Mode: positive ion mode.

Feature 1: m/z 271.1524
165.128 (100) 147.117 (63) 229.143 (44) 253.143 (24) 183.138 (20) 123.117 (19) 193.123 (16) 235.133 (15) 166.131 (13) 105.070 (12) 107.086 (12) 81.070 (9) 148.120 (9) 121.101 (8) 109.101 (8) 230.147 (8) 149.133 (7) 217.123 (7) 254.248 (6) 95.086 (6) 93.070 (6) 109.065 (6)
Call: Ion C14H23O5+, likely [M+H]+ of C14H22O5; structure open. (p = 0.92). RT 3.2 min.
Assigned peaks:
  253.143 = C14H21O4+ (H2O lost)
  235.133 = C14H19O3+ (2 H2O lost)
  229.143 = C12H21O4+ (C2H2O lost)
  217.123 = C14H17O2+ (3 H2O lost)
  193.123 = C12H17O2+ (C2H6O3 lost)
  183.138 = C11H19O2+ (C3H4O3 lost)
  165.128 = C11H17O+
  149.133 = C11H17+
  147.117 = C11H15+
  123.117 = C9H15+
  121.101 = C9H13+
  109.101 = C8H13+
  109.065 = C7H9O+
  107.086 = C8H11+
  105.070 = C8H9+
  95.086 = C7H11+
  93.070 = C7H9+
  81.070 = C6H9+

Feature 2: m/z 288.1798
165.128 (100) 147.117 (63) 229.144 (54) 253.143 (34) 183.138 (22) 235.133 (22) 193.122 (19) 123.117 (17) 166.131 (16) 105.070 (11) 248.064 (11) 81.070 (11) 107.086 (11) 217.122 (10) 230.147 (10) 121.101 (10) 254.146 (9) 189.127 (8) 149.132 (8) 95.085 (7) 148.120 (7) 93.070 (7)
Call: Ion C14H26NO5+, likely [M+NH4]+ of C14H22O5; structure open. (p = 0.99). RT 3.2 min.
Assigned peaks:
  253.143 = C14H21O4+ (H2O + NH3 lost)
  235.133 = C14H19O3+ (2 H2O + NH3 lost)
  229.144 = C12H21O4+ (C2H5NO lost)
  217.122 = C14H17O2+ (H9NO3 lost)
  193.122 = C12H17O2+ (C2H9NO3 lost)
  189.127 = C13H17O+ (CH9NO4 lost)
  183.138 = C11H19O2+
  165.128 = C11H17O+
  149.132 = C11H17+
  147.117 = C11H15+
  123.117 = C9H15+
  121.101 = C9H13+
  107.086 = C8H11+
  105.070 = C8H9+
  95.085 = C7H11+
  93.070 = C7H9+
  81.070 = C6H9+

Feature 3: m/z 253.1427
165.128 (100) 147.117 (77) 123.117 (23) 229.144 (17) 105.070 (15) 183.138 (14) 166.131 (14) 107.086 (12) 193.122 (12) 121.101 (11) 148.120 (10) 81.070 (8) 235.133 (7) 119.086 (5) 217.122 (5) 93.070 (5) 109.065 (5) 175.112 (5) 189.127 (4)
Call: Composition C14H21O4+; not identified further. (p = 0.99). RT 3.2 min.
Assigned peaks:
  235.133 = C14H19O3+ (H2O lost)
  217.122 = C14H17O2+ (2 H2O lost)
  193.122 = C12H17O2+ (C2H4O2 lost)
  189.127 = C13H17O+ (CH2O2 + H2O lost)
  183.138 = C11H19O2+ (C3H2O2 lost)
  175.112 = C12H15O+ (C2H6O3 lost)
  165.128 = C11H17O+ (C3H4O3 lost)
  147.117 = C11H15+
  123.117 = C9H15+
  121.101 = C9H13+
  119.086 = C9H11+
  109.065 = C7H9O+
  107.086 = C8H11+
  105.070 = C8H9+
  93.070 = C7H9+
  81.070 = C6H9+

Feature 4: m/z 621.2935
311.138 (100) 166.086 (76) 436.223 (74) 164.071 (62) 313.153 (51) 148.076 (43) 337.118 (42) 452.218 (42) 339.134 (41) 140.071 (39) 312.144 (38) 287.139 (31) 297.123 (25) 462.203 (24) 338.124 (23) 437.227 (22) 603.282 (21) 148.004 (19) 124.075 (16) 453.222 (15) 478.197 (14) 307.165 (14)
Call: Ion C33H41N4O8+, likely [M+H]+ of C33H40N4O8; structure open. Class: Tetrapyrroles and derivatives. (p = 0.98). RT 3.2 min.
Assigned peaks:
  603.282 = C33H39N4O7+ (H2O lost)
  478.197 = C26H28N3O6+
  462.203 = C26H28N3O5+
  452.218 = C25H30N3O5+
  436.223 = C25H30N3O4+
  339.134 = C19H19N2O4+
  338.124 = C16H20NO7+
  337.118 = C19H17N2O4+
  313.153 = C18H21N2O3+
  311.138 = C18H19N2O3+
  307.165 = C16H23N2O4+
  297.123 = C17H17N2O3+
  287.139 = C16H19N2O3+
  166.086 = C9H12NO2+
  164.071 = C9H10NO2+
  148.076 = C9H10NO+
  140.071 = C7H10NO2+
  124.075 = C7H10NO+

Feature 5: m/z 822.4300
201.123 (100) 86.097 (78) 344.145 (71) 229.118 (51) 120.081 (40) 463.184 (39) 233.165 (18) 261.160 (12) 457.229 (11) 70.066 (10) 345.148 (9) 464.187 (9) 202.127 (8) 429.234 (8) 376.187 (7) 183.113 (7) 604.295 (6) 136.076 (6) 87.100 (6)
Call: Ion C38H60N7O13+, likely [M+H]+ of C38H59N7O13; structure open. (p = 0.93). RT 3.2 min.
Assigned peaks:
  261.160 = C15H21N2O2+
  233.165 = C14H21N2O+
  201.123 = C9H17N2O3+
  183.113 = C9H15N2O2+
  136.076 = C8H10NO+
  120.081 = C8H10N+
  86.097 = C5H12N+
  70.066 = C4H8N+

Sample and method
Source: Mus musculus
Acquired on: Q Exactive
Study design: Fecal metabolomics of mice subjected to sleep disruption compared with undisturbed controls. Mice on regular chow or high-fat diet were sampled before sleep disruption and 2 and 4 days after it began.
Preparation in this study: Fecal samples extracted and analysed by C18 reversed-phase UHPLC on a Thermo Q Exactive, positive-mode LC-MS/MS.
Material: feces
Time: day 4 of sleep disruption
Strain: C57BL/6N
Method: C18 RP UHPLC, Q Exactive, positive mode
Medium: regular chow diet
Latitude and longitude as deposited: 42.06 N, 87.67 W
Treatment: control (no sleep disruption)
Data set: ONR MouseStudy
Keywords: Sleep Disruption
MassIVE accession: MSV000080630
